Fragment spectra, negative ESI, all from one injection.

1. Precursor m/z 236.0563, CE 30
61.9870=100
142.9976=11 [C5H3O5- (loss of C6H7N)]
120.0444=10 [C7H6NO-]
236.0566=9 [C11H10NO5- (precursor)]
192.0660=6 [C10H10NO3- (loss of CO2)]
ID: Composition C11H10NO5-; not identified further. Confidence 0.99. Observed at 369 s.

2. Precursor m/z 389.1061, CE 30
194.0488=100 [C6H12NO4S-]
ID: Composition C12H25N2O8S2-; not identified further. This ion alone may not settle the call. Confidence 0.98. Observed at 375 s.

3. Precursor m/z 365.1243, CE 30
205.1229=100 [C13H17O2-]
161.1326=48 [C12H17-]
71.0125=36 [C3H3O2-]
115.0026=22 [C4H3O4-]
133.0134=20 [C4H5O5-]
249.1135=8
ID: C18H21O8-; most likely C18H22O8 as [M-H]-. No structure assigned. Confidence 0.86. Observed at 378 s.

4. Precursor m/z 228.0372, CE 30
142.0249=100 [C4H4N3O3- (loss of C2H2N2O2)]
97.0032=58 [C3HN2O2-]
140.0092=43 [C4H2N3O3- (loss of C2H4N2O2)]
185.0313=26 [C5H5N4O4- (loss of HNCO)]
114.0299=20 [C3H4N3O2-]
99.0188=14 [C3H3N2O2-]
71.0238=9 [C2H3N2O-]
113.9905=6
100.0111=5
228.0375=5 [C6H6N5O5- (precursor)]
112.0110=4
ID: Tentative composition C6H6N5O5-. Confidence 0.71. Observed at 385 s.

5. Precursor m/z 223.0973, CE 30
164.0471=100 [C9H8O3-•]
149.0235=76 [C8H5O3- (loss of C4H10O)]
208.0374=49
135.0442=28 [C8H7O2- (loss of C4H8O2)]
179.1071=26 [C11H15O2- (loss of CO2)]
193.0137=12
179.0706=10 [C10H11O3- (loss of C2H4O)]
147.0443=8 [C9H7O2- (loss of C3H8O2)]
152.0107=6
135.1170=5 [C10H15- (loss of C2O4)]
163.0393=4 [C9H7O3- (loss of C3H8O)]
179.0346=4 [C9H7O4- (loss of C3H8)]
ID: C12H15O4-; most likely C12H16O4 as [M-H]-. No structure assigned. Confidence 0.98. Observed at 386 s.

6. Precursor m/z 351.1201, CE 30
145.0610=100 [C5H9N2O3-]
205.0503=92 [C11H9O4-]
127.0502=67 [C5H7N2O2-]
179.0707=61 [C10H11O3-]
128.0343=48 [C5H6NO3-]
351.1203=34 [C16H19N2O7- (precursor)]
164.0471=31 [C9H8O3-•]
190.0265=18 [C10H6O4-•]
171.0404=18 [C6H7N2O4-]
292.1078=7
277.0830=6
333.1088=5 [C16H17N2O6- (loss of H2O)]
307.1297=4
ID: Composition C16H19N2O7-; not identified further. Class: Carboxylic acids and derivatives. Confidence 1.00. Observed at 393 s.

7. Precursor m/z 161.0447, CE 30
99.0440=100 [C5H7O2- (loss of CH2O3)]
57.0333=73 [C3H5O-]
161.0447=40 [C6H9O5- (precursor)]
101.0233=28 [C4H5O3- (loss of C2H4O2)]
59.0125=19 [C2H3O2-]
87.0076=9 [C3H3O3- (loss of C3H6O2)]
ID: Composition C6H9O5-; not identified further. Class: Fatty Acyls. Confidence 1.00. Observed at 397 s.

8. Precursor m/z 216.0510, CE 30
156.0294=100 [C6H6NO4- (loss of C2H4O2)]
216.0511=56 [C8H10NO6- (precursor)]
128.0343=16 [C5H6NO3- (loss of C3H4O3)]
ID: Composition C8H10NO6-; not identified further. Confidence 0.96. Observed at 431 s.

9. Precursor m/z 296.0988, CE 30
75.0075=100 [C2H3O3-]
59.0125=6 [C2H3O2-]
119.0340=6 [C4H7O4-]
101.0233=5 [C4H5O3-]
100.0392=5 [C4H6NO2-]
ID: Composition C10H18NO9-; not identified further. Confidence 0.99. Observed at 432 s.

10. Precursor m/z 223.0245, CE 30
135.0442=100 [C8H7O2- (loss of C2O4)]
223.0247=73 [C10H7O6- (precursor)]
179.0344=19 [C9H7O4- (loss of CO2)]
151.0392=15 [C8H7O3- (loss of C2O3)]
164.0473=10
208.0374=8
107.0492=7 [C7H7O-]
149.0236=6 [C8H5O3- (loss of C2H2O3)]
ID: C10H7O6-; most likely C10H8O6 as [M-H]-. No structure assigned. Confidence 0.99. Observed at 452 s.
Ranked candidates for C10H8O6 [M-H]-: O=C1OC(=O)C2CC3C(=O)OC(=O)C3CC12, p=0.17; CC12C(=O)OC(=O)C1C1(C)C(=O)OC(=O)C21, p=0.09; Herbaric acid, O=C(O)CC1OC(=O)c2c(O)cc(O)cc21, p=0.05; CC12C(=O)OC(=O)C1CC1C(=O)OC(=O)C12, p=0.03; not listed, p=0.66

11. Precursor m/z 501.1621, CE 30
179.1070=100 [C11H15O2-]
223.0973=86 [C12H15O4-]
385.1514=27
135.1161=16 [C10H15-]
71.0127=10 [C3H3O2-]
115.0031=8 [C4H3O4-]
161.0964=8 [C11H13O-]
ID: C22H29O13-; most likely C22H30O13 as [M-H]-. No structure assigned. Confidence 0.95. Observed at 452 s.

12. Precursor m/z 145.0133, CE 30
101.0230=100 [C4H5O3- (loss of CO2)]
59.0126=18 [C2H3O2- (loss of C3H2O3)]
71.0488=13
57.0334=13 [C3H5O- (loss of C2O4)]
107.0084=12
55.0017=11
71.0125=11 [C3H3O2- (loss of C2H2O3)]
ID: Composition C5H5O5-; not identified further. Confidence 1.00. Observed at 460 s.

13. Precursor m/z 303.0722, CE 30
71.0126=100 [C3H3O2-]
101.0232=94 [C4H5O3-]
113.0233=55 [C5H5O3-]
85.0283=49 [C4H5O2-]
303.0724=46 [C12H15O9- (precursor)]
73.0282=42 [C3H5O2-]
59.0125=40 [C2H3O2-]
161.0447=28 [C6H9O5-]
83.0125=16 [C4H3O2-]
99.0075=16 [C4H3O3-]
159.0292=11 [C6H7O5-]
95.0127=8 [C5H3O2-]
89.0233=7 [C3H5O3-]
61.9871=6
243.0632=6
57.0332=6 [C3H5O-]
97.0282=5 [C5H5O2-]
55.0176=4 [C3H3O-]
259.0819=4 [C11H15O7- (loss of CO2)]
ID: Composition C12H15O9-; not identified further. Confidence 0.99. Observed at 480 s.

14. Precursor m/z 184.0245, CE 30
156.0294=100 [C6H6NO4- (loss of CO)]
96.0443=67 [C5H6NO- (loss of C2O4)]
140.0343=46 [C6H6NO3- (loss of CO2)]
112.0393=22 [C5H6NO2- (loss of C2O3)]
82.0286=15 [C4H4NO-]
184.0244=15 [C7H6NO5- (precursor)]
96.9411=15
110.0237=11 [C5H4NO2- (loss of C2H2O3)]
98.0236=9 [C4H4NO2- (loss of C3H2O3)]
ID: Composition C7H6NO5-; not identified further. Confidence 0.99. Observed at 485 s.

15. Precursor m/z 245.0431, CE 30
245.0431=100 [C6H14O8P- (precursor)]
152.9949=77 [C3H6O5P- (loss of C3H8O3)]
171.0056=35 [C3H8O6P- (loss of C3H6O2)]
78.9578=20 [O3P-]
ID: Composition C6H14O8P-; not identified further. Confidence 1.00. Observed at 507 s.

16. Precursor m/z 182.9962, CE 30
182.9962=100 [C4H7O6S- (precursor)]
164.9855=65 [C4H5O5S- (loss of H2O)]
79.9561=37
120.9954=24 [C3H5O3S- (loss of CH2O3)]
80.9639=6 [HO3S-]
ID: C4H7O6S-; most likely C4H8O6S as [M-H]-. No structure assigned. Confidence 0.99. Observed at 516 s.
Ranked candidates for C4H8O6S [M-H]-: 2-hydroxy-4-sulfobutanoic acid, O=C(O)C(O)CCS(=O)(=O)O, p=0.22; 3-hydroxy-4-sulfobutanoic acid, O=C(O)CC(O)CS(=O)(=O)O, p=0.04; O=C(O)CCC(O)S(=O)(=O)O (in silico), p=0.03; not listed, p=0.71

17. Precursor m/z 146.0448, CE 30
102.0549=100 [C4H8NO2- (loss of CO2)]
128.0343=40 [C5H6NO3- (loss of H2O)]
146.0449=25 [C5H8NO4- (precursor)]
ID: Composition C5H8NO4-; not identified further. Class: Carboxylic acids and derivatives. Confidence 1.00. Observed at 521 s.

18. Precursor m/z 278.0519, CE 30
114.0185=100 [C4H4NO3-]
84.0079=55 [C3H2NO2-]
156.0295=51 [C6H6NO4-]
71.0125=49 [C3H3O2-]
128.0343=45 [C5H6NO3-]
104.0343=44 [C3H6NO3-]
132.0292=43 [C4H6NO4-]
144.0291=38 [C5H6NO4-]
218.0299=34 [C7H8NO7- (loss of C2H4O2)]
59.0126=32 [C2H3O2-]
162.0399=32 [C5H8NO5-]
126.0185=28 [C5H4NO3-]
116.0345=27 [C4H6NO3-]
130.0137=27 [C4H4NO4-]
87.0074=24 [C3H3O3-]
160.0248=24 [C5H6NO5-]
75.0074=23 [C2H3O3-]
174.0410=21
138.0182=21 [C6H4NO3-]
113.0231=20 [C5H5O3-]
190.0351=20 [C6H8NO6- (loss of C3H4O3)]
112.0392=19 [C5H6NO2-]
89.0230=19 [C3H5O3-]
85.0280=18 [C4H5O2-]
101.0232=18 [C4H5O3-]
110.0238=17 [C5H4NO2-]
278.0511=17 [C9H12NO9- (precursor)]
200.0197=16 [C7H6NO6- (loss of C2H6O3)]
ID: Composition C9H12NO9-; not identified further. Class: Carboxylic acids and derivatives. Confidence 0.98. Observed at 523 s.

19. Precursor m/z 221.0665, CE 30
59.0125=100 [C2H3O2-]
99.0439=18 [C5H7O2-]
81.0333=14 [C5H5O-]
221.0677=11
161.0447=10 [C6H9O5- (loss of C2H4O2)]
179.0557=6 [C6H11O6- (loss of C2H2O)]
73.0281=6 [C3H5O2-]
75.0075=5 [C2H3O3-]
143.0350=4
101.0231=4 [C4H5O3-]
ID: Composition C8H13O7-; not identified further. Confidence 1.00. Observed at 524 s.

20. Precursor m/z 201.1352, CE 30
156.0770=100 [C6H10N3O2- (loss of C2H7N)]
201.1352=46 [C8H17N4O2- (precursor)]
114.0549=32 [C5H8NO2- (loss of C3H9N3)]
153.0182=4
112.0868=4 [C5H10N3- (loss of C3H7NO2)]
ID: C8H17N4O2-; most likely C8H18N4O2 as [M-H]-. No structure assigned. Class: Carboxylic acids and derivatives. Confidence 1.00. Observed at 532 s.
Ranked candidates for C8H18N4O2 [M-H]-: N,N-dimethylarginine, [H]N=C(NCCCC(N)C(=O)O)N(C)C, p=0.14; not listed, p=0.86

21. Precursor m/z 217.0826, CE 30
128.0342=100 [C5H6NO3- (loss of C3H7NO2)]
88.0392=47 [C3H6NO2-]
145.0609=19 [C5H9N2O3- (loss of C3H4O2)]
199.0720=18 [C8H11N2O4- (loss of H2O)]
181.0613=10 [C8H9N2O3- (loss of 2 H2O)]
155.0817=8 [C7H11N2O2- (loss of CH2O3)]
217.0835=5 [C8H13N2O5- (precursor)]
127.0502=5 [C5H7N2O2- (loss of C3H6O3)]
ID: Composition C8H13N2O5-; not identified further. Class: Carboxylic acids and derivatives. Confidence 1.00. Observed at 536 s.

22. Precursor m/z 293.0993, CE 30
131.0452=100 [C4H7N2O3-]
113.0345=16 [C4H5N2O2-]
203.0669=13 [C7H11N2O5- (loss of C3H6O3)]
101.0232=10 [C4H5O3-]
114.0187=7 [C4H4NO3-]
ID: C10H17N2O8-; most likely C10H18N2O8 as [M-H]-. No structure assigned. Confidence 0.98. Observed at 548 s.
Ranked candidates for C10H18N2O8 [M-H]-: NC(=O)CC(N)C(=O)OCC1OC(O)C(O)C(O)C1O, p=0.08; NC(=O)CC(N)C(=O)OCC(=O)C(O)C(O)C(O)CO, p=0.06; not listed, p=0.86

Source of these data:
Source: Arabidopsis thaliana
MS platform: Thermo Q Exactive HF hybrid Orbitrap
Preparation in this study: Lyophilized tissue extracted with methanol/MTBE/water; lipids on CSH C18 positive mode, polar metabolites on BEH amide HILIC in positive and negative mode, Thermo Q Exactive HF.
Material: plant tissue
Method: HILIC amide, negative mode
Study: Arabidopsis Nit1 knockout metabolomics
